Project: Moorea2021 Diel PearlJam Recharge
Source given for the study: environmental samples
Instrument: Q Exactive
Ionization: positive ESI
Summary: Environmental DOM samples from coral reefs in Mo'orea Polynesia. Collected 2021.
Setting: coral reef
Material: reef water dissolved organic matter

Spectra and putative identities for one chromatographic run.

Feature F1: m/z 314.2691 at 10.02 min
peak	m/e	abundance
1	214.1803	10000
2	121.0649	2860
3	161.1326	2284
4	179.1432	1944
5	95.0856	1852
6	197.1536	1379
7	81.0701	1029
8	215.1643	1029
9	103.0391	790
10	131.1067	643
Composition C18H36NO3+; not identified further. (p = 0.91).
Peak assignments: 81.0701: C6H9+ | 95.0856: C7H11+ | 103.0391: C4H7O3+ | 121.0649: C8H9O+ | 131.1067: C7H15O2+ | 161.1326: C12H17+ | 197.1536: C12H21O2+ | 214.1803: C12H24NO2+ | 215.1643: C12H23O3+

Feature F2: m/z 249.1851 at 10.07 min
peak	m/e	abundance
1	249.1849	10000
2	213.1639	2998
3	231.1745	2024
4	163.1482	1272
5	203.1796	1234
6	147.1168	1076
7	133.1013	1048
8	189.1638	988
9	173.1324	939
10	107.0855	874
Composition C16H25O2+; not identified further. (p = 1.00).
Peak assignments: 107.0855: C8H11+ | 133.1013: C10H13+ | 147.1168: C11H15+ | 163.1482: C12H19+ | 173.1324: C13H17+ | 189.1638: C14H21+ | 203.1796: C15H23+ | 213.1639: C16H21+ | 231.1745: C16H23O+ | 249.1849: C16H25O2+ precursor

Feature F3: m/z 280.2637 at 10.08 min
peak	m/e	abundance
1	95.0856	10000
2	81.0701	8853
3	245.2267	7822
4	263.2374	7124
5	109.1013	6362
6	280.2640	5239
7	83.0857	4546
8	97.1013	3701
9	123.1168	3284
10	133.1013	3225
Composition C18H34NO+; not identified further. (p = 0.99).
Peak assignments: 81.0701: C6H9+ | 83.0857: C6H11+ | 95.0856: C7H11+ | 97.1013: C7H13+ | 109.1013: C8H13+ | 123.1168: C9H15+ | 133.1013: C10H13+ | 245.2267: C18H29+ | 263.2374: C18H31O+ | 280.2640: C18H34NO+ precursor

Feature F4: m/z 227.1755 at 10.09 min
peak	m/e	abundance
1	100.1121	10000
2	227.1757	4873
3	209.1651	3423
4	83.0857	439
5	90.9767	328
Composition C12H23N2O2+; not identified further. (p = 1.00).
Peak assignments: 83.0857: C6H11+ | 100.1121: C6H14N+ | 209.1651: C12H21N2O+ | 227.1757: C12H23N2O2+ precursor

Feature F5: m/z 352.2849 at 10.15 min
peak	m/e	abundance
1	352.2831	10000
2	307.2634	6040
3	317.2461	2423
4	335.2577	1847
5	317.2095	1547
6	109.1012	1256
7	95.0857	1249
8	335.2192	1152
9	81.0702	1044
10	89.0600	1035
Composition C21H38NO3+; not identified further. (p = 1.00).
Peak assignments: 81.0702: C6H9+ | 95.0857: C7H11+ | 109.1012: C8H13+ | 307.2634: C20H35O2+ | 335.2577: C21H35O3+ | 352.2831: C21H38NO3+ precursor

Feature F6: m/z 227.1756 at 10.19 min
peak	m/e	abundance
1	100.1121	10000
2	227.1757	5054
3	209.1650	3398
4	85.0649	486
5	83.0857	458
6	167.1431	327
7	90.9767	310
Composition C12H23N2O2+; not identified further. (p = 1.00).
Peak assignments: 83.0857: C6H11+ | 85.0649: C5H9O+ | 100.1121: C6H14N+ | 209.1650: C12H21N2O+ | 227.1757: C12H23N2O2+ precursor

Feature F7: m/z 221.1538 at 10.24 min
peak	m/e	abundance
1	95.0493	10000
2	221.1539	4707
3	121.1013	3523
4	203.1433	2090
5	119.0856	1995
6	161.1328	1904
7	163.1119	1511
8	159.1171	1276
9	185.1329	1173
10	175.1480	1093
Composition C14H21O2+; not identified further. (p = 1.00).
Peak assignments: 95.0493: C6H7O+ | 119.0856: C9H11+ | 121.1013: C9H13+ | 159.1171: C12H15+ | 161.1328: C12H17+ | 163.1119: C11H15O+ | 175.1480: C13H19+ | 185.1329: C14H17+ | 203.1433: C14H19O+ | 221.1539: C14H21O2+ precursor

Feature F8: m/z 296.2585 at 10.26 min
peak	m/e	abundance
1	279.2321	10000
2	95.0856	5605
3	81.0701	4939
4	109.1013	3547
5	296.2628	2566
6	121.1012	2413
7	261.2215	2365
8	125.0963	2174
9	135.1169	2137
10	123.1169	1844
Composition C18H34NO2+; not identified further. (p = 1.00).
Peak assignments: 81.0701: C6H9+ | 95.0856: C7H11+ | 109.1013: C8H13+ | 121.1012: C9H13+ | 123.1169: C9H15+ | 125.0963: C8H13O+ | 135.1169: C10H15+ | 261.2215: C18H29O+ | 279.2321: C18H31O2+

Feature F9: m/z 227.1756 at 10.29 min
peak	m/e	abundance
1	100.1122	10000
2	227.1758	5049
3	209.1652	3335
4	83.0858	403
Composition C12H23N2O2+; not identified further. (p = 1.00).
Peak assignments: 83.0858: C6H11+ | 100.1122: C6H14N+ | 209.1652: C12H21N2O+ | 227.1758: C12H23N2O2+ precursor

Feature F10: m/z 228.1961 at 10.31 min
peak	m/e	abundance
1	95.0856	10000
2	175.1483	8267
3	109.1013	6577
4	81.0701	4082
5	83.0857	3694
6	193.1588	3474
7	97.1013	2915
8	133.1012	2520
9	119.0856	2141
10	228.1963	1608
Composition C13H26NO2+; not identified further. Class: Fatty Acyls. (p = 1.00).
Peak assignments: 81.0701: C6H9+ | 83.0857: C6H11+ | 95.0856: C7H11+ | 97.1013: C7H13+ | 109.1013: C8H13+ | 119.0856: C9H11+ | 133.1012: C10H13+ | 175.1483: C13H19+ | 193.1588: C13H21O+ | 228.1963: C13H26NO2+ precursor

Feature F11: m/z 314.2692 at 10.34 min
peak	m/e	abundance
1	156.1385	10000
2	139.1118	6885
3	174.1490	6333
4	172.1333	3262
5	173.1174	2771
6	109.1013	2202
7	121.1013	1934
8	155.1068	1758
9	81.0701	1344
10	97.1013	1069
Composition C18H36NO3+; not identified further. (p = 1.00).
Peak assignments: 81.0701: C6H9+ | 97.1013: C7H13+ | 109.1013: C8H13+ | 121.1013: C9H13+ | 139.1118: C9H15O+ | 155.1068: C9H15O2+ | 156.1385: C9H18NO+ | 172.1333: C9H18NO2+ | 173.1174: C9H17O3+ | 174.1490: C9H20NO2+

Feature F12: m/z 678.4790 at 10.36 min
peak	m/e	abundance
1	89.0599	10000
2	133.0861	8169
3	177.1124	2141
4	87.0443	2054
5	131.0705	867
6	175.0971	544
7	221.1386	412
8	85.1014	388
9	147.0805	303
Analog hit: Nonoxynol-9 | CCCCCCCCCc1ccc(OCCOCCOCCOCCOCCOCCOCCOCCOCCO)cc1 | [M+NH4]+ | delta +44.0262 | +C2H4O. Likely C35H64O11, observed as [M+NH4]+. The formula is firmer than the structure.
Peak assignments: 85.1014: C6H13+ | 87.0443: C4H7O2+ | 89.0599: C4H9O2+ | 131.0705: C6H11O3+ | 133.0861: C6H13O3+ | 147.0805: C10H11O+ | 175.0971: C8H15O4+ | 177.1124: C8H17O4+ | 221.1386: C10H21O5+

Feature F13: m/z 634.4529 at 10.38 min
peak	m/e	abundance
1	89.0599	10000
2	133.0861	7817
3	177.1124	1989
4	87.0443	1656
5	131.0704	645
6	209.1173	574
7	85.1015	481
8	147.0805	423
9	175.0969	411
Tentative: Nonoxynol-9 (C33H60O10, [M+NH4]+), C(COCCOCCOCCO)OCCOCCOCCOCCOCCOc1ccc(CCCCCCCCC)cc1, or a close isomer.
Peak assignments: 85.1015: C6H13+ | 87.0443: C4H7O2+ | 89.0599: C4H9O2+ | 131.0704: C6H11O3+ | 133.0861: C6H13O3+ | 147.0805: C10H11O+ | 175.0969: C8H15O4+ | 177.1124: C8H17O4+ | 209.1173: C12H17O3+

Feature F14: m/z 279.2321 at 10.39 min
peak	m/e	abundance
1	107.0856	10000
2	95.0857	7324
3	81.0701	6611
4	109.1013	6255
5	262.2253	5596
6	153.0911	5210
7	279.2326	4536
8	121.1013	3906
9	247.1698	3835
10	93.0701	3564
Composition C18H31O2+; not identified further. (p = 1.00).
Peak assignments: 81.0701: C6H9+ | 93.0701: C7H9+ | 95.0857: C7H11+ | 107.0856: C8H11+ | 109.1013: C8H13+ | 121.1013: C9H13+ | 153.0911: C9H13O2+ | 279.2326: C18H31O2+ precursor

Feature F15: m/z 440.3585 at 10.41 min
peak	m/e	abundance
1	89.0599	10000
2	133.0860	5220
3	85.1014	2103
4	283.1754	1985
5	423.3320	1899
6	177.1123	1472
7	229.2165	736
Ion C22H50NO7+, likely [M+NH4]+ of C22H46O7; structure open. Class: Organooxygen compounds. (p = 1.00).
Peak assignments: 85.1014: C6H13+ | 89.0599: C4H9O2+ | 133.0860: C6H13O3+ | 177.1123: C8H17O4+ | 229.2165: C14H29O2+ | 283.1754: C12H27O7+ | 423.3320: C22H47O7+
Possible structures for C22H46O7 [M+NH4]+ (probability): CCCCCCCCCCOCCOCCOCCOCCOCCOCCO 0.45 | CC(C)CCCCCCCOCCOCCOCCOCCOCCOCCO 0.06 | something else 0.49

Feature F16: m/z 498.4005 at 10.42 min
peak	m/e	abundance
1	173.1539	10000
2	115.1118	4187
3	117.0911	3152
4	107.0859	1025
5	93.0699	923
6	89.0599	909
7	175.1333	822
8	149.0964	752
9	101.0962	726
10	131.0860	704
Ion C25H56NO8+, likely [M+NH4]+ of C25H52O8; structure open. (p = 0.93).
Peak assignments: 89.0599: C4H9O2+ | 93.0699: C7H9+ | 101.0962: C6H13O+ | 107.0859: C8H11+ | 115.1118: C7H15O+ | 117.0911: C6H13O2+ | 131.0860: C10H11+ | 149.0964: C10H13O+ | 173.1539: C10H21O2+ | 175.1333: C9H19O3+
Possible structures for C25H52O8 [M+NH4]+ (probability): CCCCOCC(C)OCC(C)OCC(C)OCC(C)OCC(C)OCC(C)OCC(C)O 0.30 | CC(C)COC(C)COC(C)COC(C)COC(C)COC(C)COC(C)COC(C)CO 0.05 | CCCCOC(C)COC(C)COC(C)COC(C)COC(C)COC(C)COC(C)CO 0.04 | something else 0.61

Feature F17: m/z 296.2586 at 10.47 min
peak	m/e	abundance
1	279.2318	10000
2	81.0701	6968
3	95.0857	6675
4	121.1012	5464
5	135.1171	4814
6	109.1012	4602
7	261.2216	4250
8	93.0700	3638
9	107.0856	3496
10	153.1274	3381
Composition C18H34NO2+; not identified further. (p = 1.00).
Peak assignments: 81.0701: C6H9+ | 93.0700: C7H9+ | 95.0857: C7H11+ | 107.0856: C8H11+ | 109.1012: C8H13+ | 121.1012: C9H13+ | 135.1171: C10H15+ | 153.1274: C10H17O+ | 261.2216: C18H29O+ | 279.2318: C18H31O2+

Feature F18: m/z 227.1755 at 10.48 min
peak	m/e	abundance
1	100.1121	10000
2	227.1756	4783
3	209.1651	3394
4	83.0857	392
Composition C12H23N2O2+; not identified further. (p = 1.00).
Peak assignments: 100.1121: C6H14N+ | 209.1651: C12H21N2O+ | 227.1756: C12H23N2O2+ precursor

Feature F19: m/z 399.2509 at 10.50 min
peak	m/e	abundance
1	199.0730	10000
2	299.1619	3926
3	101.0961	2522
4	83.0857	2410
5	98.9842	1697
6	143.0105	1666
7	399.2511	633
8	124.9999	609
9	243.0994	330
Tri(butoxyethyl)phosphate, C18H39O7P, [M+H]+, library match (level 2). SMILES CCCCOCCOP(=O)(OCCOCCCC)OCCOCCCC.
Peak assignments: 83.0857: C6H11+ | 98.9842: H4O4P+ | 101.0961: C6H13O+ (*CCOCCCC) | 124.9999: C2H6O4P+ | 143.0105: C2H8O5P+ | 199.0730: C6H16O5P+ | 243.0994: C8H20O6P+ | 299.1619: C12H28O6P+ (*OP(=O)(OCCOCCCC)OCCOCCCC) | 399.2511: C18H40O7P+ precursor

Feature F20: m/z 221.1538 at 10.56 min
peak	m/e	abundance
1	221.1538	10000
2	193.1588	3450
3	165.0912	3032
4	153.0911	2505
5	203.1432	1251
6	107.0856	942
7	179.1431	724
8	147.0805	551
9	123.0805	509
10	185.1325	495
Composition C14H21O2+; not identified further. (p = 1.00).
Peak assignments: 107.0856: C8H11+ | 123.0805: C8H11O+ | 147.0805: C10H11O+ | 153.0911: C9H13O2+ | 165.0912: C10H13O2+ | 179.1431: C12H19O+ | 185.1325: C14H17+ | 193.1588: C13H21O+ | 203.1432: C14H19O+ | 221.1538: C14H21O2+ precursor

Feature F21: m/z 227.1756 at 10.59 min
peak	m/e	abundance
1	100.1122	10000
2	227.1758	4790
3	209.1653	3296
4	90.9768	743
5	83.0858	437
Composition C12H23N2O2+; not identified further. (p = 1.00).
Peak assignments: 83.0858: C6H11+ | 100.1122: C6H14N+ | 209.1653: C12H21N2O+ | 227.1758: C12H23N2O2+ precursor

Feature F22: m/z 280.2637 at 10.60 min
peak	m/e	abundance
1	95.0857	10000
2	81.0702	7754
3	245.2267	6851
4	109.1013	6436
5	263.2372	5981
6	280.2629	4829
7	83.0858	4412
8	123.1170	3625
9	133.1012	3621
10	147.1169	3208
Composition C18H34NO+; not identified further. Class: Fatty Acyls. (p = 0.99).
Peak assignments: 81.0702: C6H9+ | 83.0858: C6H11+ | 95.0857: C7H11+ | 109.1013: C8H13+ | 123.1170: C9H15+ | 133.1012: C10H13+ | 147.1169: C11H15+ | 245.2267: C18H29+ | 263.2372: C18H31O+ | 280.2629: C18H34NO+ precursor

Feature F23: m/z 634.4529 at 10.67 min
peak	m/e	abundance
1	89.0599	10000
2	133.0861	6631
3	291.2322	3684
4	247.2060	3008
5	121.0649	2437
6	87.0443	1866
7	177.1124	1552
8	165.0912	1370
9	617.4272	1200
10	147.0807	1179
Level 2: Nonoxynol-9 | C33H60O10 | [M+NH4]+ | CCCCCCCCCc1ccc(OCCOCCOCCOCCOCCOCCOCCOCCOCCO)cc1 No standard was run, so an isomer is possible.
Peak assignments: 87.0443: C4H7O2+ | 89.0599: C4H9O2+ (*CCOCCO) | 121.0649: C8H9O+ | 133.0861: C6H13O3+ (*CCOCCOCCO) | 147.0807: C10H11O+ | 165.0912: C10H13O2+ | 177.1124: C8H17O4+ (*CCOCCOCCOCCO) | 247.2060: C17H27O+ (*CCOc1ccc(CCCCCCCCC)cc1) | 291.2322: C19H31O2+ (*CCOCCOc1ccc(CCCCCCCCC)cc1) | 617.4272: C33H61O10+

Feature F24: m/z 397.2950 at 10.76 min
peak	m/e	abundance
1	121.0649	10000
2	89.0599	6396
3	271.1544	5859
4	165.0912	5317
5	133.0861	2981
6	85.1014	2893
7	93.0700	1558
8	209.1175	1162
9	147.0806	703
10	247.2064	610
Composition C23H41O5+; not identified further. (p = 1.00).
Peak assignments: 85.1014: C6H13+ | 93.0700: C7H9+ | 121.0649: C8H9O+ | 147.0806: C10H11O+ | 165.0912: C10H13O2+ | 209.1175: C12H17O3+ | 247.2064: C17H27O+ | 271.1544: C14H23O5+

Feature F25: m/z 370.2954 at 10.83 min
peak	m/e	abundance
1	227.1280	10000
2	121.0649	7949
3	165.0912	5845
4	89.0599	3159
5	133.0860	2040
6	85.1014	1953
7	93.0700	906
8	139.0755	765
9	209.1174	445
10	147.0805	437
Ion C21H40NO4+, likely [M+NH4]+ of C21H36O4; structure open. Class: Phenol ethers. (p = 0.99).
Peak assignments: 85.1014: C6H13+ | 93.0700: C7H9+ | 121.0649: C8H9O+ | 139.0755: C8H11O2+ | 147.0805: C10H11O+ | 165.0912: C10H13O2+ | 227.1280: C12H19O4+
Possible structures for C21H36O4 [M+NH4]+ (probability): CCCCCCC(C)(C)c1ccc(OCCOCCOCCO)cc1 0.29 | something else 0.71

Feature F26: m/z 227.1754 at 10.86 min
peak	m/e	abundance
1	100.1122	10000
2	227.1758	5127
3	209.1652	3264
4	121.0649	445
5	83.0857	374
Composition C12H23N2O2+; not identified further. (p = 1.00).
Peak assignments: 100.1122: C6H14N+ | 121.0649: C8H9O+ | 209.1652: C12H21N2O+ | 227.1758: C12H23N2O2+ precursor

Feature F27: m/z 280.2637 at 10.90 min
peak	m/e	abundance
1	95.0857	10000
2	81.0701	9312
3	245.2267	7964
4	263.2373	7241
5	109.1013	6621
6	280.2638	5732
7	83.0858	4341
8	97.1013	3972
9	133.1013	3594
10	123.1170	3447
Composition C18H34NO+; not identified further. Class: Fatty Acyls. (p = 0.99).
Peak assignments: 81.0701: C6H9+ | 83.0858: C6H11+ | 95.0857: C7H11+ | 97.1013: C7H13+ | 109.1013: C8H13+ | 123.1170: C9H15+ | 133.1013: C10H13+ | 245.2267: C18H29+ | 263.2373: C18H31O+ | 280.2638: C18H34NO+ precursor

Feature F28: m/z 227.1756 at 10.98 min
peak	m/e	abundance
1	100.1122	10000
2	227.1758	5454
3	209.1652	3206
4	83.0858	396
Composition C12H23N2O2+; not identified further. (p = 1.00).
Peak assignments: 100.1122: C6H14N+ | 209.1652: C12H21N2O+ | 227.1758: C12H23N2O2+ precursor

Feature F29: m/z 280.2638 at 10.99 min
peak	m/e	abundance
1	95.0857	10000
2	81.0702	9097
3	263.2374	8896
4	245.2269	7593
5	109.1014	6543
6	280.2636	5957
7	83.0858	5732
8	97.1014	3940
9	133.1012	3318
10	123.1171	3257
Composition C18H34NO+; not identified further. Class: Fatty Acyls. (p = 0.99).
Peak assignments: 81.0702: C6H9+ | 83.0858: C6H11+ | 95.0857: C7H11+ | 97.1014: C7H13+ | 109.1014: C8H13+ | 123.1171: C9H15+ | 133.1012: C10H13+ | 245.2269: C18H29+ | 263.2374: C18H31O+ | 280.2636: C18H34NO+ precursor

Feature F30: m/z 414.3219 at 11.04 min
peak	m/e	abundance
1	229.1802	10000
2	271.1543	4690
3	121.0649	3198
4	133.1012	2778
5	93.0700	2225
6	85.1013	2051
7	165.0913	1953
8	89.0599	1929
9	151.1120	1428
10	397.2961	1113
Composition C23H44NO5+; not identified further. (p = 1.00).
Peak assignments: 85.1013: C6H13+ | 93.0700: C7H9+ | 121.0649: C8H9O+ | 133.1012: C10H13+ | 151.1120: C10H15O+ | 165.0913: C10H13O2+ | 229.1802: C13H25O3+ | 271.1543: C14H23O5+ | 397.2961: C23H41O5+

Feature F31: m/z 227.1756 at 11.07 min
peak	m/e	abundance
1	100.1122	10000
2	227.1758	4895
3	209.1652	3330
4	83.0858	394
Composition C12H23N2O2+; not identified further. (p = 1.00).
Peak assignments: 100.1122: C6H14N+ | 209.1652: C12H21N2O+ | 227.1758: C12H23N2O2+ precursor

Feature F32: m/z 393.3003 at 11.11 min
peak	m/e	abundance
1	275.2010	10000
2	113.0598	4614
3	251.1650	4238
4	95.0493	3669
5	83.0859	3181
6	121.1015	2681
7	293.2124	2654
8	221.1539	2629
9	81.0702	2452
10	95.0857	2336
Composition C24H41O4+; not identified further. (p = 0.99).
Peak assignments: 81.0702: C6H9+ | 83.0859: C6H11+ | 95.0493: C6H7O+ | 95.0857: C7H11+ | 113.0598: C6H9O2+ | 121.1015: C9H13+ | 221.1539: C14H21O2+ | 251.1650: C15H23O3+ | 275.2010: C18H27O2+ | 293.2124: C18H29O3+

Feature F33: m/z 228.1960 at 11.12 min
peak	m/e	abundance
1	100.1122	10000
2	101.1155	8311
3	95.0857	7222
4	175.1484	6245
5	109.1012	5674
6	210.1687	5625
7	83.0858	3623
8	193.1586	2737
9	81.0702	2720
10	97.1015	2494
Composition C13H26NO2+; not identified further. (p = 1.00).
Peak assignments: 81.0702: C6H9+ | 83.0858: C6H11+ | 95.0857: C7H11+ | 97.1015: C7H13+ | 100.1122: C6H14N+ | 109.1012: C8H13+ | 175.1484: C13H19+ | 193.1586: C13H21O+

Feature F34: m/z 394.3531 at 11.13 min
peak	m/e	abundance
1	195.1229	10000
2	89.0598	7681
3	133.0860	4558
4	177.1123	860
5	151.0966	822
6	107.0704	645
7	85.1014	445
Ion C21H48NO5+, likely [M+NH4]+ of C21H44O5; structure open. Class: Organooxygen compounds. (p = 0.98).
Peak assignments: 85.1014: C6H13+ | 107.0704: C4H11O3+ | 151.0966: C6H15O4+ | 195.1229: C8H19O5+
Possible structures for C21H44O5 [M+NH4]+ (probability): 2-[2-[2-(2-tridecoxyethoxy)ethoxy]ethoxy]ethanol, CCCCCCCCCCCCCOCCOCCOCCOCCO 0.13 | 2-[2-[2-(2-tridecan-7-yloxyethoxy)ethoxy]ethoxy]ethanol, CCCCCCC(CCCCCC)OCCOCCOCCOCCO 0.06 | CCCCCCCCCCCC(C)OCCOCCOCCOCCO (in silico) 0.04 | something else 0.77

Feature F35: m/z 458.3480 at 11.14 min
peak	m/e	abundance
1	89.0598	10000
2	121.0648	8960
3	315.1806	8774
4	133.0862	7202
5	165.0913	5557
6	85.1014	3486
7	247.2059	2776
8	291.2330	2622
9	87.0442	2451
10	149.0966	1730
Composition C25H48NO6+; not identified further. Class: Benzene and substituted derivatives. (p = 1.00).
Peak assignments: 85.1014: C6H13+ | 87.0442: C4H7O2+ | 121.0648: C8H9O+ | 149.0966: C10H13O+ | 165.0913: C10H13O2+ | 247.2059: C17H27O+ | 315.1806: C16H27O6+

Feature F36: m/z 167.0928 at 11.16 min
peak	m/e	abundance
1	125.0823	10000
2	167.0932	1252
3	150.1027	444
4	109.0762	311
Ion C7H11N4O+, likely [M+H]+ of C7H10N4O; structure open. Class: Organonitrogen compounds. (p = 0.95).
Peak assignments: 125.0823: C5H9N4+ | 167.0932: C7H11N4O+ precursor
Possible structures for C7H10N4O [M+H]+ (probability): CC(=O)Nc1nc(C)nc(C)n1 (in silico) 0.06 | CC(=O)Nc1nnc(C)c(C)n1 (in silico) 0.05 | N-[6-(methylamino)pyrimidin-4-yl]acetamide, CNc1cc(NC(C)=O)ncn1 0.04 | something else 0.85

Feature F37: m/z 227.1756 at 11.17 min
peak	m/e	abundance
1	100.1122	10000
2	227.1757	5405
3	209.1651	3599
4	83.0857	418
Composition C12H23N2O2+; not identified further. (p = 1.00).
Peak assignments: 83.0857: C6H11+ | 100.1122: C6H14N+ | 209.1651: C12H21N2O+ | 227.1757: C12H23N2O2+ precursor

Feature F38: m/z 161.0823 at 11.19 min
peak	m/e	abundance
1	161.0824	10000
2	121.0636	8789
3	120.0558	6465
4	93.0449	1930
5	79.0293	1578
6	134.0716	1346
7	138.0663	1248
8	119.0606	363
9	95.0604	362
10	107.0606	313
Composition C8H9N4+; not identified further. (p = 1.00).
Peak assignments: 79.0293: C4H3N2+ | 93.0449: C5H5N2+ | 95.0604: C5H7N2+ | 119.0606: C7H7N2+ | 120.0558: C6H6N3+ | 121.0636: C6H7N3+• | 134.0716: C7H8N3+ | 161.0824: C8H9N4+ precursor
